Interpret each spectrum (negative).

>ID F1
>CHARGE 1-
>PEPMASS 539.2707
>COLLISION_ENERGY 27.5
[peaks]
57.0343 | 1
59.0138 | 17 "C2H3O2-"
61.9883 | 8
71.0138 | 5 "C3H3O2-"
73.0294 | 1
75.0087 | 2
83.0138 | 1
85.0294 | 2
88.9878 | 1
89.0242 | 3
101.0244 | 4 "C4H5O3-"
113.0247 | 3
119.0349 | 1
161.0457 | 1
165.0398 | 1
183.1387 | 6 "C11H19O2-"
193.1232 | 1
211.1338 | 100 "C12H19O3-"
212.1376 | 2
253.0926 | 12 "C9H17O8-"
447.2227 | 12
Result: Composition C24H43O13-; not identified further.

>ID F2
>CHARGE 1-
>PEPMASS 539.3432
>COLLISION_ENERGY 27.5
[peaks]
55.0188 | 2 "C3H3O-"
57.0345 | 7 "C3H5O-"
59.0138 | 10 "C2H3O2-"
61.9883 | 4
69.0344 | 1 "C4H5O-"
71.0138 | 12 "C3H3O2-"
73.0294 | 5 "C3H5O2-"
83.0138 | 3 "C4H3O2-"
83.0503 | 2 "C5H7O-"
85.0294 | 8 "C4H5O2-"
85.0659 | 1 "C5H9O-"
87.0451 | 1 "C4H7O2-"
89.0242 | 2 "C3H5O3-"
99.0088 | 2 "C4H3O3-"
101.0244 | 13 "C4H5O3-"
111.0086 | 2 "C5H3O3-"
113.0244 | 5 "C5H5O3-"
115.0764 | 4 "C6H11O2-"
125.0244 | 1 "C6H5O3-"
129.0923 | 3 "C7H13O2-"
157.1234 | 5 "C9H17O2-"
159.0297 | 1 "C6H7O5-"
161.0452 | 2 "C6H9O5-"
183.1388 | 1 "C11H19O2-"
303.2179 | 2 "C16H31O5-"
377.2903 | 9 "C20H41O6-"
521.3317 | 1
539.3430 | 100 "C26H51O11- (precursor)"
Result: Composition C26H51O11-; not identified further.

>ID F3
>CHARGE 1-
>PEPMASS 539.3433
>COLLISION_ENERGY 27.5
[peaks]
55.0187 | 1 "C3H3O-"
57.0345 | 5 "C3H5O-"
58.0058 | 1
59.0138 | 25 "C2H3O2-"
61.9884 | 2
71.0138 | 17 "C3H3O2-"
71.0502 | 2
72.9930 | 1
73.0295 | 4 "C3H5O2-"
75.0087 | 2
83.0139 | 3 "C4H3O2-"
85.0295 | 7 "C4H5O2-"
87.0086 | 1 "C3H3O3-"
87.0451 | 1
89.0244 | 11 "C3H5O3-"
95.0138 | 1 "C5H3O2-"
99.0088 | 1 "C4H3O3-"
101.0244 | 14 "C4H5O3-"
101.0608 | 4 "C5H9O2-"
113.0245 | 7 "C5H5O3-"
119.0350 | 4 "C4H7O4-"
187.1338 | 5
217.1444 | 2
315.0513 | 1
375.2750 | 2
377.2904 | 20 "C20H41O6-"
477.1033 | 4
539.3432 | 100 "C26H51O11- (precursor)"
Result: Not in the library, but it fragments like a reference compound (CCCCCCCCCCCCOC1OC(CO)C(OC2OC(CO)C(O)C(O)C2O)C(O)C1O) offset by +30.0470 = +C2H6. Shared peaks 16, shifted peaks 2. Likely C26H52O11, observed as [M-H]-. The formula is firmer than the structure.

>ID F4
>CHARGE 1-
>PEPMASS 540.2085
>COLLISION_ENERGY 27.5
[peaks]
69.8883 | 1
71.0138 | 1
72.0091 | 11 "C2H2NO2-"
78.9590 | 11
85.0295 | 1
87.0088 | 2
96.9695 | 1
101.0245 | 1
103.0554 | 1
134.0470 | 2
147.0452 | 40 "C9H7O2-"
148.0484 | 1
149.0244 | 10 "C8H5O3-"
150.0322 | 16 "C8H6O3-•"
158.9249 | 3
161.0240 | 1
161.0459 | 2
162.0322 | 1
164.0484 | 6
164.0716 | 100 "C9H10NO2-"
165.0556 | 42 "C9H9O3-"
165.0766 | 1
177.0557 | 1
180.0430 | 2
195.0663 | 20 "C10H11O4-"
272.9578 | 1
327.1083 | 16 "C15H19O8-"
357.1189 | 1
Result: Formula C25H35NO12 ([M-H]-), rings plus double bonds: 9. No structure assigned.

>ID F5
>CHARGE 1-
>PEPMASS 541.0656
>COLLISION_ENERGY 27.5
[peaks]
57.0344 | 1
59.0138 | 7 "C2H3O2-"
61.9883 | 11
71.0137 | 3
73.0294 | 1
79.9573 | 3
80.9652 | 3
85.0293 | 2
87.0086 | 1
89.0243 | 1
96.9601 | 100 "HO4S-"
101.0244 | 3
103.0401 | 7 "C4H7O3-"
113.0244 | 2
241.0023 | 82 "C6H9O8S-"
255.0294 | 1
284.0323 | 2
461.1086 | 1
541.0656 | 26 "C22H21O14S- (precursor)"
Result: Composition C22H21O14S-; not identified further.

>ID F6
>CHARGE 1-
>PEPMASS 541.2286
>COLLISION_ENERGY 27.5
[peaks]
59.0138 | 30 "C2H3O2-"
61.9883 | 17
71.0138 | 13 "C3H3O2-"
73.0294 | 6 "C3H5O2-"
85.0295 | 7 "C4H5O2-"
101.0245 | 8 "C4H5O3-"
110.0009 | 6
111.0087 | 10 "C5H3O3-"
113.0246 | 7 "C5H5O3-"
125.0247 | 9 "C6H5O3-"
137.9960 | 9
139.0037 | 73
140.0116 | 12 "C6H4O4-•"
153.0193 | 100 "C7H5O4-"
154.0272 | 85 "C7H6O4-•"
155.0350 | 22 "C7H7O4-"
165.1284 | 35 "C11H17O-"
167.0351 | 10 "C8H7O4-"
168.0428 | 38 "C8H8O4-•"
169.0506 | 69 "C8H9O4-"
183.1389 | 29 "C11H19O2-"
227.1288 | 26 "C12H19O4-"
251.1287 | 14 "C14H19O4-"
275.1292 | 9 "C16H19O4-"
293.1394 | 35 "C16H21O5-"
331.1034 | 40 "C14H19O9-"
371.1710 | 12 "C18H27O8-"
541.2290 | 70 "C26H37O12- (precursor)"
Result: Ion formula probably C26H37O12-.

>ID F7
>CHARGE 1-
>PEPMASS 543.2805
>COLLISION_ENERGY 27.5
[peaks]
59.0137 | 12 "C2H3O2-"
71.0137 | 10 "C3H3O2-"
85.0294 | 3
89.0243 | 9 "C3H5O3-"
97.0295 | 3
97.0658 | 5 "C6H9O-"
101.0244 | 11 "C4H5O3-"
113.0245 | 5 "C5H5O3-"
123.0454 | 3
125.0970 | 6 "C8H13O-"
137.0966 | 3
161.0453 | 5 "C6H9O5-"
163.1128 | 8 "C11H15O-"
185.1181 | 7 "C10H17O3-"
191.1440 | 9 "C13H19O-"
207.1024 | 4 "C12H15O3-"
209.1181 | 24 "C12H17O3-"
225.1131 | 4
237.1127 | 11 "C13H17O4-"
245.1908 | 17 "C17H25O-"
253.0926 | 40 "C9H17O8-"
263.2009 | 5
271.1699 | 3
289.1806 | 91 "C18H25O3-"
290.1843 | 4
307.1911 | 100 "C18H27O4-"
308.1947 | 4
543.2781 | 7 "C27H43O11- (precursor)"
Result: Composition C27H43O11-; not identified further.

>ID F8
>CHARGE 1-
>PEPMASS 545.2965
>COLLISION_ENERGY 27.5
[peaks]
59.0138 | 50 "C2H3O2-"
61.9883 | 9
71.0138 | 13 "C3H3O2-"
73.0295 | 4 "C3H5O2-"
83.0138 | 3
85.0295 | 7 "C4H5O2-"
89.0244 | 9 "C3H5O3-"
101.0244 | 12 "C4H5O3-"
111.0814 | 3
113.0244 | 7 "C5H5O3-"
119.0348 | 2
121.1023 | 5 "C9H13-"
125.0973 | 5 "C8H13O-"
161.0455 | 6 "C6H9O5-"
171.1026 | 27 "C9H15O3-"
185.1181 | 5 "C10H17O3-"
195.1390 | 2
211.1337 | 70 "C12H19O3-"
223.1700 | 3
251.1645 | 11
253.0927 | 33 "C9H17O8-"
273.1869 | 2
291.1964 | 100 "C18H27O3-"
292.1991 | 4
309.2065 | 21
485.3130 | 10
503.3243 | 7
527.2847 | 6
Result: Composition C27H45O11-; not identified further.

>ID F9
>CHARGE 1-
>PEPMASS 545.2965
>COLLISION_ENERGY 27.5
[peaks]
57.0344 | 2
59.0138 | 11 "C2H3O2-"
61.9880 | 1
71.0138 | 7 "C3H3O2-"
73.0294 | 1
85.0294 | 2
89.0244 | 6 "C3H5O3-"
101.0243 | 7 "C4H5O3-"
111.0816 | 10 "C7H11O-"
113.0244 | 3
119.0351 | 1
161.0454 | 3
167.1073 | 2
177.1280 | 2
179.0560 | 1
179.1078 | 2
195.1388 | 7 "C12H19O2-"
247.2060 | 3
253.0928 | 17 "C9H17O8-"
273.1862 | 1
275.2019 | 2
291.1965 | 100 "C18H27O3-"
292.2002 | 4
309.2078 | 3
545.2902 | 1
Result: Composition C27H45O11-; not identified further.

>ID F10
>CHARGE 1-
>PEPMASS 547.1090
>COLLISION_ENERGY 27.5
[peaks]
59.0138 | 15 "C2H3O2-"
61.9882 | 7
65.0032 | 5 "C4HO-"
71.0139 | 4
85.0295 | 2
93.0343 | 2
96.9601 | 4
97.0294 | 5 "C5H5O2-"
101.0244 | 2
113.0240 | 2
121.0299 | 2
125.0246 | 2
133.0296 | 9 "C8H5O2-"
165.0193 | 37 "C8H5O4-"
212.0482 | 3
214.0269 | 3
229.0498 | 7
240.0432 | 6
242.0226 | 2
255.0290 | 4
255.0663 | 2
256.0370 | 2
271.0604 | 9
283.0247 | 3
284.0318 | 5
299.0558 | 100 "C16H11O6-"
300.0589 | 5
503.1196 | 14 "C24H23O12- loss of CO2"
Result: C25H23O14-; most likely C25H24O14 as [M-H]-. No structure assigned.

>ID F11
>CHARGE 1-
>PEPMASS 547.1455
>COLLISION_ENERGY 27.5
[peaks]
59.0138 | 2
240.0426 | 1
268.0374 | 63 "C15H8O5-•"
269.0407 | 2
283.0609 | 100 "C16H11O5-"
284.0642 | 4
Result: Composition C26H27O13-; not identified further.

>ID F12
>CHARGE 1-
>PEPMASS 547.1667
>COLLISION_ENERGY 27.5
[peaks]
57.0344 | 3 "C3H5O-"
59.0138 | 6 "C2H3O2-"
71.0138 | 4 "C3H3O2-"
75.0087 | 11 "C2H3O3-"
84.0216 | 7
85.0295 | 14 "C4H5O2-"
96.9600 | 12
99.0452 | 4 "C5H7O2-"
101.0244 | 9 "C4H5O3-"
103.0400 | 7 "C4H7O3-"
108.0217 | 32 "C6H4O2-•"
109.0296 | 11 "C6H5O2-"
134.0374 | 12 "C8H6O2-•"
147.0663 | 34 "C6H11O4-"
149.0604 | 3
152.0115 | 83 "C7H4O4-•"
160.0162 | 3
175.0398 | 7 "C10H7O3-"
178.0271 | 7
191.0562 | 15 "C7H11O6-"
193.0504 | 14 "C10H9O4-"
209.0665 | 5 "C7H13O7-"
367.1031 | 8 "C17H19O9-"
385.1144 | 6 "C17H21O10-"
399.0928 | 46 "C17H19O11-"
417.1037 | 10 "C17H21O12-"
503.1404 | 6 "C21H27O14- loss of C2H4O"
547.1662 | 100 "C23H31O15- (precursor)"
Result: Ion formula probably C23H31O15-.

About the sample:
Study organism: Robinia pseudoacacia
Mass spectrometer: Q Exactive
Study: Reference metabolome of Robinia pseudoacacia, several tissues, redundant spectra removed
